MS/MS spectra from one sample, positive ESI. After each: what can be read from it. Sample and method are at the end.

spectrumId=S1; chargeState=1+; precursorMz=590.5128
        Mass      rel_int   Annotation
    109.1020          103     C8H13+
    313.2734          811  C19H37O3+
    314.2788           83
    337.2767          423  C21H37O3+
    338.2775           83
    574.5196          267
    574.8000           99
    575.5016          356
    576.5065          140
    590.5098          999 C35H69NNaO4+ precursor
Result: [M+Na]+ of Cer 35:1;O3, C35H69NO4. Another ion of the same compound would help confirm this. Confidence 0.91. Observed at 8.8 min.

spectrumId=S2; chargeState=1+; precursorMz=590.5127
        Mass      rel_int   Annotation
    177.1138           48
    313.2730          388  C19H37O3+
    314.2747          101
    337.2738          337
    338.2795           48
    556.5120           71
    574.5148           60
    575.5056          137
    576.5018           72 C34H67NNaO4+
    590.5098          999 C35H69NNaO4+ precursor
Result: [M+Na]+ of Cer 35:1;O3, C35H69NO4. Another ion of the same compound would help confirm this. Confidence 0.91. Observed at 8.8 min.

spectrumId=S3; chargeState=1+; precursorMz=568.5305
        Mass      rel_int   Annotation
    252.2657          200   C17H34N+
    264.2693          473   C18H34N+
    265.2720          159
    430.9114           90
    520.5130           85 C34H66NO2+
    532.5098          411 C35H66NO2+
    533.5137          215
    550.5199          999 C35H68NO3+
    551.5229          339
    552.5263          131
Result: C35H70NO4+; most likely C35H69NO4 as [M+H]+. No structure assigned. Confidence 0.94. Observed at 8.8 min.

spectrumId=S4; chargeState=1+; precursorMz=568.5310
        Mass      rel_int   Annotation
    252.2685          484   C17H34N+
    253.2680          158
    264.2679          999   C18H34N+
    282.2770          250  C18H36NO+
    520.5058          152 C34H66NO2+
    521.5162          160
    532.5064          444 C35H66NO2+
    533.5106          182
    550.5190          696 C35H68NO3+
    551.5228          370
Result: C35H70NO4+; most likely C35H69NO4 as [M+H]+. No structure assigned. Confidence 0.94. Observed at 8.8 min.

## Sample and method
Species: Cyanobacteria
Mass spectrometer: maXis
Preparation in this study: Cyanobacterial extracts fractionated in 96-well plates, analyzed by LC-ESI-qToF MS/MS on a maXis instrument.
Sample: method: LC-ESI-qToF MS/MS, maXis
Project: Cyanobacteria
Accession: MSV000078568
